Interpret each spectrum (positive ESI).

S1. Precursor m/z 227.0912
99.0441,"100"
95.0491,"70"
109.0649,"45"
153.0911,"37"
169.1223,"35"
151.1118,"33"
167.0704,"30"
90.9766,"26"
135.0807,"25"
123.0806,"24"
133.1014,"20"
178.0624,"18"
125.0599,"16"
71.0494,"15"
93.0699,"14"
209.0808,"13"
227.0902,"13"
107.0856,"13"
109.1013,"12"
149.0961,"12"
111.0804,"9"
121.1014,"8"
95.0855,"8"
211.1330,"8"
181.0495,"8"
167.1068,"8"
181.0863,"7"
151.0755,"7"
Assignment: Composition C11H15O5+; not identified further. (p = 0.99). Elutes at 2.2 min.
Peaks:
227.0902 C11H15O5+ (precursor)
209.0808 C11H13O4+ (H2O lost)
181.0863 C10H13O3+ (CH2O2 lost)
181.0495 C9H9O4+ (C2H6O lost)
178.0624 C10H10O3+•
167.0704 C9H11O3+ (C2H4O2 lost)
153.0911 C9H13O2+ (C2H2O3 lost)
151.0755 C9H11O2+ (C2H4O3 lost)
149.0961 C10H13O+ (CH2O4 lost)
135.0807 C9H11O+ (C2H4O4 lost)
125.0599 C7H9O2+
123.0806 C8H11O+
121.1014 C9H13+
111.0804 C7H11O+
109.1013 C8H13+
109.0649 C7H9O+
107.0856 C8H11+
99.0441 C5H7O2+
95.0855 C7H11+
95.0491 C6H7O+
93.0699 C7H9+
71.0494 C4H7O+

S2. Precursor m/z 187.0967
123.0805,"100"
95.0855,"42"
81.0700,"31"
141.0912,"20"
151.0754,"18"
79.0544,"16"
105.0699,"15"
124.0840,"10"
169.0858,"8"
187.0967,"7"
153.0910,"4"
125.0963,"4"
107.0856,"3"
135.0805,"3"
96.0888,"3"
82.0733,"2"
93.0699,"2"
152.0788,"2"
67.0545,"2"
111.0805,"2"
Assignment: Composition C9H15O4+; not identified further. (p = 1.00). Elutes at 2.4 min.
Peaks:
187.0967 C9H15O4+ (precursor)
169.0858 C9H13O3+ (H2O lost)
151.0754 C9H11O2+ (2 H2O lost)
141.0912 C8H13O2+ (CH2O2 lost)
123.0805 C8H11O+ (CH2O2 + H2O lost)
105.0699 C8H9+ (CH6O4 lost)
95.0855 C7H11+ (C2H4O4 lost)
81.0700 C6H9+
79.0544 C6H7+

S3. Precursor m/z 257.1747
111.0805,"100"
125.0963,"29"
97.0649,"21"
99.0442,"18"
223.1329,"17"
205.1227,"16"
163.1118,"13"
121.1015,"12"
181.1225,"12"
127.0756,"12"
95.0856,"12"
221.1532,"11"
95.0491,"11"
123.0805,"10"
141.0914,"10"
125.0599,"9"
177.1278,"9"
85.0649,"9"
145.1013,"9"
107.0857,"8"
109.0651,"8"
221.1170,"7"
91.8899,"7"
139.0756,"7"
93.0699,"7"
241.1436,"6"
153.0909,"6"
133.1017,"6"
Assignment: Composition C14H25O4+; not identified further. (p = 0.98). Elutes at 2.5 min.
Peaks:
241.1436 C13H21O4+ (CH4 lost)
223.1329 C13H19O3+ (CH6O lost)
221.1532 C14H21O2+ (2 H2O lost)
205.1227 C13H17O2+ (CH8O2 lost)
181.1225 C11H17O2+ (C3H8O2 lost)
177.1278 C12H17O+ (C2H8O3 lost)
163.1118 C11H15O+ (C3H10O3 lost)
153.0909 C9H13O2+
145.1013 C11H13+
141.0914 C8H13O2+
139.0756 C8H11O2+
133.1017 C10H13+
127.0756 C7H11O2+
125.0963 C8H13O+
125.0599 C7H9O2+
123.0805 C8H11O+
121.1015 C9H13+
111.0805 C7H11O+
109.0651 C7H9O+
107.0857 C8H11+
99.0442 C5H7O2+
97.0649 C6H9O+
95.0856 C7H11+
95.0491 C6H7O+
93.0699 C7H9+
85.0649 C5H9O+

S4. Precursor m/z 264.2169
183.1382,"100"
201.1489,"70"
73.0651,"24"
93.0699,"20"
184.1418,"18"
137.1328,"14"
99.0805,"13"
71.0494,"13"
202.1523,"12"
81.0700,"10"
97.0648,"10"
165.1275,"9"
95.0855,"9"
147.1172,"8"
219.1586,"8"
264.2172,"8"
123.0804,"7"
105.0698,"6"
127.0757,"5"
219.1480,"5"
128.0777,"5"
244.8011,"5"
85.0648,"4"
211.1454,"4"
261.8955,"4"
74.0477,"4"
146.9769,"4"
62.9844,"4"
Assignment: Composition C13H30NO4+; not identified further. (p = 0.91). Elutes at 2.2 min.
Peaks:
264.2172 C13H30NO4+ (precursor)
219.1586 C11H23O4+ (C2H7N lost)
201.1489 C11H21O3+ (C2H9NO lost)
183.1382 C11H19O2+ (C2H11NO2 lost)
165.1275 C11H17O+ (C2H13NO3 lost)
147.1172 C11H15+
137.1328 C10H17+
127.0757 C7H11O2+
123.0804 C8H11O+
105.0698 C8H9+
99.0805 C6H11O+
97.0648 C6H9O+
95.0855 C7H11+
93.0699 C7H9+
85.0648 C5H9O+
81.0700 C6H9+
73.0651 C4H9O+
71.0494 C4H7O+

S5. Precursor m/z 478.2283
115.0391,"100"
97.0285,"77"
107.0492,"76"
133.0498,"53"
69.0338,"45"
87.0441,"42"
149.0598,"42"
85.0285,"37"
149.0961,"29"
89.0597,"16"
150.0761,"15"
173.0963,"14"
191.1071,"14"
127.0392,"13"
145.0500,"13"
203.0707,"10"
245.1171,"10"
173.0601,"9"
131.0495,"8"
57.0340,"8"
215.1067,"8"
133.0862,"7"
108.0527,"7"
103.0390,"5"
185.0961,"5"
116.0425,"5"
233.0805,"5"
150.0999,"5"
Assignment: C21H32O11, [M+NH4]+, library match (level 2). SMILES CC(CCc1ccc(O)cc1)OC1OC(COC2OCC(O)(CO)C2O)C(O)C(O)C1O No standard was run, so an isomer is possible. (Lipids and lipid-like molecules > Fatty Acyls). Elutes at 2.5 min.
Peaks:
245.1171 C15H17O3+
233.0805 C13H13O4+
215.1067 C14H15O2+
203.0707 C12H11O3+
191.1071 C12H15O2+
185.0961 C13H13O+
173.0963 C12H13O+
173.0601 C11H9O2+
150.0761 C5H12NO4+
149.0961 C10H13O+
149.0598 C9H9O2+
145.0500 C6H9O4+
133.0498 C5H9O4+
131.0495 C9H7O+
127.0392 C6H7O3+
115.0391 C5H7O3+
107.0492 C7H7O+
103.0390 C4H7O3+
97.0285 C5H5O2+
87.0441 C4H7O2+
85.0285 C4H5O2+
69.0338 C4H5O+
57.0340 C3H5O+

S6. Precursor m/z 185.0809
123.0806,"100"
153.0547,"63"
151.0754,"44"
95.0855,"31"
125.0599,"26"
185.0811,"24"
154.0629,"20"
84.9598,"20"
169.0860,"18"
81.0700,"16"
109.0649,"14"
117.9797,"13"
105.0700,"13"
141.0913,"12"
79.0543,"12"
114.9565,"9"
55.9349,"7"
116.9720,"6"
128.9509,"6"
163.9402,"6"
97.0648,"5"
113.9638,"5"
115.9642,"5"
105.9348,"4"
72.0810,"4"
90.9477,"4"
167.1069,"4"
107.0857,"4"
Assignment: Composition C9H13O4+; not identified further. May be an in-source fragment. (p = 0.99). Elutes at 2.2 min.
Peaks:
185.0811 C9H13O4+ (precursor)
154.0629 C8H10O3+•
153.0547 C8H9O3+ (CH4O lost)
141.0913 C8H13O2+ (CO2 lost)
125.0599 C7H9O2+ (C2H4O2 lost)
123.0806 C8H11O+ (CH2O3 lost)
109.0649 C7H9O+ (C2H4O3 lost)
107.0857 C8H11+ (CH2O4 lost)
105.0700 C8H9+ (CH4O4 lost)
97.0648 C6H9O+ (C3H4O3 lost)
95.0855 C7H11+ (C2H2O4 lost)
81.0700 C6H9+
79.0543 C6H7+

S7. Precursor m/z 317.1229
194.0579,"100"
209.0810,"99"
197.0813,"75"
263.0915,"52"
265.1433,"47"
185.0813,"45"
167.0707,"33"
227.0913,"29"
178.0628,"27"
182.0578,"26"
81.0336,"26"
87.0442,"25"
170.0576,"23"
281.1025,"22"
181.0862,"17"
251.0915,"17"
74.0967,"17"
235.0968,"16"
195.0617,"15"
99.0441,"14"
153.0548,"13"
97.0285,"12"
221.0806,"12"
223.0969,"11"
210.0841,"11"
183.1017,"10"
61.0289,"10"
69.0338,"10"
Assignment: Ion C14H21O8+, likely [M+H]+ of C14H20O8; structure open. (p = 0.94). Elutes at 2.2 min.
Peaks:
281.1025 C14H17O6+ (2 H2O lost)
263.0915 C14H15O5+ (3 H2O lost)
251.0915 C13H15O5+ (CH6O3 lost)
235.0968 C13H15O4+ (CH6O4 lost)
227.0913 C11H15O5+ (C3H6O3 lost)
223.0969 C12H15O4+ (C2H6O4 lost)
221.0806 C12H13O4+ (C2H8O4 lost)
209.0810 C11H13O4+
197.0813 C10H13O4+
194.0579 C10H10O4+•
185.0813 C9H13O4+
183.1017 C10H15O3+
182.0578 C9H10O4+•
181.0862 C10H13O3+
178.0628 C10H10O3+•
170.0576 C8H10O4+•
167.0707 C9H11O3+
153.0548 C8H9O3+
99.0441 C5H7O2+
97.0285 C5H5O2+
87.0442 C4H7O2+
81.0336 C5H5O+
69.0338 C4H5O+
61.0289 C2H5O2+

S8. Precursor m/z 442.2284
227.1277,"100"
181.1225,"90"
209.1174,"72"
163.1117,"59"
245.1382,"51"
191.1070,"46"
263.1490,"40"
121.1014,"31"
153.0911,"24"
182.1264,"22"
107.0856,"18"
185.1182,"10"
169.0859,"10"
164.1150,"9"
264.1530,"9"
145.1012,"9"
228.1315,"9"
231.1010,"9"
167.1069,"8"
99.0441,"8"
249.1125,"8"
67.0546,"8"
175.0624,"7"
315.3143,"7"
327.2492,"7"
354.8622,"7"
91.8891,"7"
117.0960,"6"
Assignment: Ion C18H36NO11+, likely [M+NH4]+ of C18H32O11; structure open. (p = 0.96). Elutes at 2.5 min.
Peaks:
263.1490 C12H23O6+
245.1382 C12H21O5+
231.1010 C14H15O3+
227.1277 C12H19O4+
209.1174 C12H17O3+
191.1070 C12H15O2+
185.1182 C10H17O3+
181.1225 C11H17O2+
169.0859 C9H13O3+
167.1069 C10H15O2+
163.1117 C11H15O+
153.0911 C9H13O2+
145.1012 C11H13+
121.1014 C9H13+
107.0856 C8H11+
99.0441 C5H7O2+
67.0546 C5H7+

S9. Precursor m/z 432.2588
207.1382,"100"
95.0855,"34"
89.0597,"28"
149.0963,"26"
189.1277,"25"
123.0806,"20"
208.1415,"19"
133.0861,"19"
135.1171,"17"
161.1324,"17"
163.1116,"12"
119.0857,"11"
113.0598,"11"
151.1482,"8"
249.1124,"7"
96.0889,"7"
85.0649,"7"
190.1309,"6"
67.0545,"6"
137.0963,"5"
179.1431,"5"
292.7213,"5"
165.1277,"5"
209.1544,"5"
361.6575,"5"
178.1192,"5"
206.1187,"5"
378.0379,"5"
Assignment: Ion C21H38NO8+, likely [M+NH4]+ of C21H34O8; structure open. (p = 0.90). Elutes at 2.4 min.
Peaks:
209.1544 C13H21O2+
207.1382 C13H19O2+
206.1187 C12H16NO2+
189.1277 C13H17O+
179.1431 C12H19O+
165.1277 C11H17O+
163.1116 C11H15O+
161.1324 C12H17+
151.1482 C11H19+
149.0963 C10H13O+
137.0963 C9H13O+
135.1171 C10H15+
133.0861 C6H13O3+
123.0806 C8H11O+
119.0857 C9H11+
113.0598 C6H9O2+
95.0855 C7H11+
89.0597 C4H9O2+
85.0649 C5H9O+
67.0545 C5H7+

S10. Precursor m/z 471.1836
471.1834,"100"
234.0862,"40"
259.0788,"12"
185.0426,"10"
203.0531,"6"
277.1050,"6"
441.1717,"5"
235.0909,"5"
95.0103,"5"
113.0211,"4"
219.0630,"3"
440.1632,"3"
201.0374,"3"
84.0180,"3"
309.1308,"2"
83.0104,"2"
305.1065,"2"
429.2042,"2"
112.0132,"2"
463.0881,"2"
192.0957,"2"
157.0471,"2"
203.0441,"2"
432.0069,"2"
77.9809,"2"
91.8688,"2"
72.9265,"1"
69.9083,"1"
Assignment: Ion C20H32NaO11+, likely [M+Na]+ of C20H32O11; structure open. Class: Benzene and substituted derivatives. (p = 0.98). Elutes at 2.4 min.
Ranked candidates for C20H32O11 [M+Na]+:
19% COc1cc(CCCO)cc(OC)c1OC(CO)COC1OC(CO)C(O)C(O)C1O (in silico)
13% COc1cc(OC(CO)COC2OC(CO)C(O)C(O)C2O)c(OC)cc1CCCO
68% something else
Peaks:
471.1834 C20H32NaO11+ (precursor)
309.1308 C14H22NaO6+
277.1050 C13H18NaO5+
259.0788 C9H16NaO7+
234.0862 C11H15NaO4+•
219.0630 C10H12NaO4+
203.0531 C6H12NaO6+
201.0374 C6H10NaO6+
185.0426 C6H10NaO5+
157.0471 C5H10NaO4+
113.0211 C3H6NaO3+
95.0103 C3H4NaO2+
83.0104 C2H4NaO2+

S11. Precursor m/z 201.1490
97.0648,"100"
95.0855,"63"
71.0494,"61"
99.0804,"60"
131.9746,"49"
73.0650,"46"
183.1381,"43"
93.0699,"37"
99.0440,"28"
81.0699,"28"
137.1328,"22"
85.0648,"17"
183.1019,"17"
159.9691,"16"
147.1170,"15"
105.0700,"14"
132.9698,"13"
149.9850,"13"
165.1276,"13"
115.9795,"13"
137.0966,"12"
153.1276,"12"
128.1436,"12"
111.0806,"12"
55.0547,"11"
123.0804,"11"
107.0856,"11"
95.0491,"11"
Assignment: Ion C11H21O3+, likely [M+H]+ of C11H20O3; structure open. (p = 0.90). Elutes at 2.2 min.
Peaks:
183.1381 C11H19O2+ (H2O lost)
165.1276 C11H17O+ (2 H2O lost)
153.1276 C10H17O+ (CH4O2 lost)
147.1170 C11H15+ (3 H2O lost)
137.1328 C10H17+ (CH2O2 + H2O lost)
137.0966 C9H13O+ (C2H8O2 lost)
123.0804 C8H11O+ (C3H10O2 lost)
111.0806 C7H11O+ (C4H10O2 lost)
107.0856 C8H11+ (C3H10O3 lost)
105.0700 C8H9+ (C3H12O3 lost)
99.0804 C6H11O+
99.0440 C5H7O2+
97.0648 C6H9O+
95.0855 C7H11+
95.0491 C6H7O+
93.0699 C7H9+
85.0648 C5H9O+
81.0699 C6H9+
73.0650 C4H9O+
71.0494 C4H7O+
55.0547 C4H7+

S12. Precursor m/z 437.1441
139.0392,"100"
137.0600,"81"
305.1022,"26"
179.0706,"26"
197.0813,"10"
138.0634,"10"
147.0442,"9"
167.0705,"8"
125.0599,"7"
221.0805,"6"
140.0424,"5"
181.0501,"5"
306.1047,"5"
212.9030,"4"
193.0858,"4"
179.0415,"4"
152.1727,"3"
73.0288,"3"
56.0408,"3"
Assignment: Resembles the [M+H]+ spectrum of a known compound (OCC1OC(Oc2cc(O)c3c(c2)OC(c2ccc(O)c(O)c2)C(O)C3)C(O)C1O, m/z 423.1286); the precursor differs by +CH2. That gives C21H24O10 ([M+H]+). Reads as one more CH2 (methylated form or homolog). The scaffold is a hypothesis. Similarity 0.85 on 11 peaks. Elutes at 2.5 min.
Peaks:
305.1022 C16H17O6+
221.0805 C12H13O4+
193.0858 C11H13O3+
181.0501 C9H9O4+
179.0706 C10H11O3+
167.0705 C9H11O3+
147.0442 C9H7O2+
139.0392 C7H7O3+
137.0600 C8H9O2+

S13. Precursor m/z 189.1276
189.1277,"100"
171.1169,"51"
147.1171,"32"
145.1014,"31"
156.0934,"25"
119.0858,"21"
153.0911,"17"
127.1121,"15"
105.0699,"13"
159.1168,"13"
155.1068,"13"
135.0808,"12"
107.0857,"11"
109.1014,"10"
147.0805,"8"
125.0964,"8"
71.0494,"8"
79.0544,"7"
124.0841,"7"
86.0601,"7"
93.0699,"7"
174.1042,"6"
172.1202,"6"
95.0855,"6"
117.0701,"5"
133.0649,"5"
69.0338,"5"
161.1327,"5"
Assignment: Composition C13H17O+; not identified further. (p = 1.00). Elutes at 2.4 min.
Peaks:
189.1277 C13H17O+ (precursor)
174.1042 C12H14O+•
171.1169 C13H15+ (H2O lost)
161.1327 C12H17+ (CO lost)
159.1168 C12H15+ (CH2O lost)
156.0934 C12H12+•
147.1171 C11H15+ (C2H2O lost)
147.0805 C10H11O+ (C3H6 lost)
145.1014 C11H13+ (C2H4O lost)
135.0808 C9H11O+ (C4H6 lost)
133.0649 C9H9O+ (C4H8 lost)
125.0964 C8H13O+ (C5H4 lost)
119.0858 C9H11+ (C4H6O lost)
117.0701 C9H9+ (C4H8O lost)
109.1014 C8H13+ (C5H4O lost)
107.0857 C8H11+ (C5H6O lost)
105.0699 C8H9+ (C5H8O lost)
95.0855 C7H11+ (C6H6O lost)
93.0699 C7H9+ (C6H8O lost)
79.0544 C6H7+
71.0494 C4H7O+
69.0338 C4H5O+

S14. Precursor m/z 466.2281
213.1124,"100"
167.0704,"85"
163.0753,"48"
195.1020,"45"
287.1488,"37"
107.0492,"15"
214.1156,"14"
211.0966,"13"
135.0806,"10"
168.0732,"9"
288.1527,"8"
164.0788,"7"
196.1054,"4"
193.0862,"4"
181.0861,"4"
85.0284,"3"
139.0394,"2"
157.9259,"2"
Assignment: Ion C20H36NO11+, likely [M+NH4]+ of C20H32O11; structure open. (p = 1.00). Elutes at 2.4 min.
Ranked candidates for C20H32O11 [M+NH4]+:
14% COc1cc(CCCO)cc(OC)c1OC(CO)COC1OC(CO)C(O)C(O)C1O (in silico)
6% COc1cc(OC(CO)COC2OC(CO)C(O)C(O)C2O)c(OC)cc1CCCO
80% something else
Peaks:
287.1488 C14H23O6+
213.1124 C11H17O4+
211.0966 C11H15O4+
195.1020 C11H15O3+
193.0862 C11H13O3+
167.0704 C9H11O3+
163.0753 C10H11O2+
135.0806 C9H11O+
107.0492 C7H7O+

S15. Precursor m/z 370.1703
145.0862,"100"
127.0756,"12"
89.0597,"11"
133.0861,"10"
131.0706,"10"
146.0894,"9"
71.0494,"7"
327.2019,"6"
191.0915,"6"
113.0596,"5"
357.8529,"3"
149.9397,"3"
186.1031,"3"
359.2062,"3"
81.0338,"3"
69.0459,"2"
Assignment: Ion C14H28NO10+, likely [M+NH4]+ of C14H24O10; structure open. Class: Fatty Acyls. (p = 0.95). Elutes at 2.2 min.
Peaks:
191.0915 C8H15O5+
145.0862 C7H13O3+
133.0861 C6H13O3+
131.0706 C6H11O3+
127.0756 C7H11O2+
113.0596 C6H9O2+
89.0597 C4H9O2+
71.0494 C4H7O+

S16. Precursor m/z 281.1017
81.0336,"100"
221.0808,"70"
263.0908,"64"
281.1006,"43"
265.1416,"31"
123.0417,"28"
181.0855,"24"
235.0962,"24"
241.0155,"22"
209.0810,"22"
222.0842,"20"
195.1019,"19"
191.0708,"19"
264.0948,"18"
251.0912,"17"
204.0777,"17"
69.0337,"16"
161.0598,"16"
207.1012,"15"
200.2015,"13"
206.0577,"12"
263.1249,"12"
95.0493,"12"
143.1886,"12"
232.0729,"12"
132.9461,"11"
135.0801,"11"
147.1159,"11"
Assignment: Composition C14H17O6+; not identified further. (p = 0.93). Elutes at 2.2 min.
Peaks:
281.1006 C14H17O6+ (precursor)
263.0908 C14H15O5+ (H2O lost)
251.0912 C13H15O5+ (CH2O lost)
235.0962 C13H15O4+ (CH2O2 lost)
232.0729 C13H12O4+•
221.0808 C12H13O4+ (C2H4O2 lost)
209.0810 C11H13O4+ (C3H4O2 lost)
207.1012 C12H15O3+ (C2H2O3 lost)
206.0577 C11H10O4+•
204.0777 C12H12O3+•
195.1019 C11H15O3+ (C3H2O3 lost)
191.0708 C11H11O3+ (C3H6O3 lost)
181.0855 C10H13O3+
161.0598 C10H9O2+
135.0801 C9H11O+
95.0493 C6H7O+
81.0336 C5H5O+
69.0337 C4H5O+

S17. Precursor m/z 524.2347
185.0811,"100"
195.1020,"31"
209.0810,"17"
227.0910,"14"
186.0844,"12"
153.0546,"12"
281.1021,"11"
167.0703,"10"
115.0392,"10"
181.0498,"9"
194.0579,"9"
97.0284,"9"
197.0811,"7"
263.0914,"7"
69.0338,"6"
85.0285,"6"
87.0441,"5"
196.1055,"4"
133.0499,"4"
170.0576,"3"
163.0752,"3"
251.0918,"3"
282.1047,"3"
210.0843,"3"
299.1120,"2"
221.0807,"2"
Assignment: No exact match. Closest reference: Kelampayoside A, COc1cc(OC2OC(COC3OCC(O)(CO)C3O)C(O)C(O)C2O)cc(OC)c1OC ([M+NH4]+ 496.2025), shifted by +28.0313 (+C2H4). So [M+NH4]+ of C22H34O13. The link is tentative. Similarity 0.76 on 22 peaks. Elutes at 2.2 min.
Peaks:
299.1120 C14H19O7+
281.1021 C14H17O6+
263.0914 C14H15O5+
251.0918 C13H15O5+
227.0910 C11H15O5+
221.0807 C12H13O4+
209.0810 C11H13O4+
197.0811 C10H13O4+
195.1020 C11H15O3+
185.0811 C9H13O4+
167.0703 C9H11O3+
153.0546 C8H9O3+
133.0499 C5H9O4+
115.0392 C5H7O3+
97.0284 C5H5O2+
87.0441 C4H7O2+
85.0285 C4H5O2+
69.0338 C4H5O+

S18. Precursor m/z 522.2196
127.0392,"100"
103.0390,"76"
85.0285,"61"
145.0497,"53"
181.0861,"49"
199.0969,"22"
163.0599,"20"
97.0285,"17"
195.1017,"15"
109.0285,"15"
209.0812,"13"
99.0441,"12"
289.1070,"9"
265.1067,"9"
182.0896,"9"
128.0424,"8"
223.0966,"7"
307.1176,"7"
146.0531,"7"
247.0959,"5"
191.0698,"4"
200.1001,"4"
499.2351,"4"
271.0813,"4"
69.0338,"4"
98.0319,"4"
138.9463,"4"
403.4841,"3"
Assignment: Ion C22H36NO13+, likely [M+NH4]+ of C22H32O13; structure open. (p = 0.99). Elutes at 2.3 min.
Peaks:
271.0813 C12H15O7+
265.1067 C14H17O5+
247.0959 C14H15O4+
223.0966 C12H15O4+
209.0812 C11H13O4+
199.0969 C10H15O4+
195.1017 C11H15O3+
191.0698 C11H11O3+
181.0861 C10H13O3+
163.0599 C6H11O5+
145.0497 C6H9O4+
127.0392 C6H7O3+
109.0285 C6H5O2+
103.0390 C4H7O3+
99.0441 C5H7O2+
97.0285 C5H5O2+
85.0285 C4H5O2+

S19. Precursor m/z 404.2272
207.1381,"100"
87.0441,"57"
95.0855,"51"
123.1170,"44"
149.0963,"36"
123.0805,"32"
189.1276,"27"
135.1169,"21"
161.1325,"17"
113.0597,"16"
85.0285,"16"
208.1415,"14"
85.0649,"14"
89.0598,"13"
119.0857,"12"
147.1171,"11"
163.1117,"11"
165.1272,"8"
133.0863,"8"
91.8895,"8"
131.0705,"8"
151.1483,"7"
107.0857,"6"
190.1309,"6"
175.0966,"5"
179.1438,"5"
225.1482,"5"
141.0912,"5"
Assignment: Ion C19H34NO8+, likely [M+NH4]+ of C19H30O8; structure open. (p = 0.95). Elutes at 2.3 min.
Peaks:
225.1482 C13H21O3+
207.1381 C13H19O2+
189.1276 C13H17O+
179.1438 C12H19O+
175.0966 C8H15O4+
165.1272 C11H17O+
163.1117 C11H15O+
161.1325 C12H17+
151.1483 C11H19+
149.0963 C10H13O+
147.1171 C11H15+
141.0912 C8H13O2+
135.1169 C10H15+
133.0863 C6H13O3+
131.0705 C6H11O3+
123.1170 C9H15+
123.0805 C8H11O+
119.0857 C9H11+
113.0597 C6H9O2+
107.0857 C8H11+
95.0855 C7H11+
89.0598 C4H9O2+
87.0441 C4H7O2+
85.0649 C5H9O+
85.0285 C4H5O2+

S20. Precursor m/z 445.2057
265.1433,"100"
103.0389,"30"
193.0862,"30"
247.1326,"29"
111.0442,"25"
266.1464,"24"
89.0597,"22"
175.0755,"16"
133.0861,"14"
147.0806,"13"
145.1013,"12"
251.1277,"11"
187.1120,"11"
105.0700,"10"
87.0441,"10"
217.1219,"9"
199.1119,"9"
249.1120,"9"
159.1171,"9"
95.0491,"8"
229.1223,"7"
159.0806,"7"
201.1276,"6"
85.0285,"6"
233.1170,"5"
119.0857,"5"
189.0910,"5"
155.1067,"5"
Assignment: [M+H]+ of C21H32O10; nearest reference CC(C=CC1(O)C2(C)COC1(C)CC(OC1OC(CO)C(O)C(O)C1O)C2)=CC(=O)O, or a close isomer. Belongs to Lipids and lipid-like molecules / Prenol lipids. Elutes at 2.5 min.
Peaks:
265.1433 C15H21O4+
247.1326 C15H19O3+
229.1223 C15H17O2+
217.1219 C14H17O2+
201.1276 C14H17O+
199.1119 C14H15O+
193.0862 C11H13O3+
189.0910 C12H13O2+
187.1120 C13H15O+
175.0755 C11H11O2+
159.1171 C12H15+
159.0806 C11H11O+
147.0806 C10H11O+
145.1013 C11H13+
119.0857 C9H11+
111.0442 C6H7O2+
105.0700 C8H9+
95.0491 C6H7O+
85.0285 C4H5O2+

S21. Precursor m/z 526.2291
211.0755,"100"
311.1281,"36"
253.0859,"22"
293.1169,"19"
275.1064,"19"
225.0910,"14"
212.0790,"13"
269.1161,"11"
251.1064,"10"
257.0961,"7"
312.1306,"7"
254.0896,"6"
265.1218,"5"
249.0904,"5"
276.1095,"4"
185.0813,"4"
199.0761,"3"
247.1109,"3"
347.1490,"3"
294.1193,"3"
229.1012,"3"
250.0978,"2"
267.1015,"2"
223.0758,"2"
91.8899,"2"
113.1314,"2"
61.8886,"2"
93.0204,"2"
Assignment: Ion C25H36NO11+, likely [M+NH4]+ of C25H32O11; structure open. Class: Diarylheptanoids. (p = 0.95). Elutes at 2.3 min.
Peaks:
275.1064 C19H15O2+
265.1218 C18H17O2+
257.0961 C19H13O+
253.0859 C16H13O3+
251.1064 C17H15O2+
249.0904 C17H13O2+
225.0910 C15H13O2+
211.0755 C14H11O2+
185.0813 C9H13O4+

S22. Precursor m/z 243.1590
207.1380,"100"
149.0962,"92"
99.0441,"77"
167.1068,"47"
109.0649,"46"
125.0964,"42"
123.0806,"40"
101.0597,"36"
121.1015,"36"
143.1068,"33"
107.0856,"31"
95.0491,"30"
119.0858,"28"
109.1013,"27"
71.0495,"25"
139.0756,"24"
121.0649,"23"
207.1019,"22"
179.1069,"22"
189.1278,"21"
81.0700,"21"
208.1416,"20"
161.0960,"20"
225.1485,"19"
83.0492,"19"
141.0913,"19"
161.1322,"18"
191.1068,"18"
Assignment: Composition C13H23O4+; not identified further. (p = 1.00). Elutes at 2.5 min.
Peaks:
225.1485 C13H21O3+ (H2O lost)
207.1380 C13H19O2+ (2 H2O lost)
191.1068 C12H15O2+ (CH8O2 lost)
189.1278 C13H17O+ (3 H2O lost)
179.1069 C11H15O2+ (C2H8O2 lost)
167.1068 C10H15O2+ (C3H8O2 lost)
161.1322 C12H17+ (CH6O4 lost)
161.0960 C11H13O+ (C2H10O3 lost)
149.0962 C10H13O+ (C3H10O3 lost)
143.1068 C8H15O2+
141.0913 C8H13O2+
139.0756 C8H11O2+
125.0964 C8H13O+
123.0806 C8H11O+
121.1015 C9H13+
121.0649 C8H9O+
119.0858 C9H11+
109.1013 C8H13+
109.0649 C7H9O+
107.0856 C8H11+
101.0597 C5H9O2+
99.0441 C5H7O2+
95.0491 C6H7O+
83.0492 C5H7O+
81.0700 C6H9+
71.0495 C4H7O+

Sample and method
Species: Homo sapiens
Mass spectrometer: Q Exactive
Preparation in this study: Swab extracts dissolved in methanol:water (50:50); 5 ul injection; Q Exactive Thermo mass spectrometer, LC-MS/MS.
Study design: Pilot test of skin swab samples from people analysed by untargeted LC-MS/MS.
Method: Q Exactive, LC-MS/MS
Extract: methanol:water (50:50)
Material: skin swab
Project: CMI Loreal pilot swab samples test
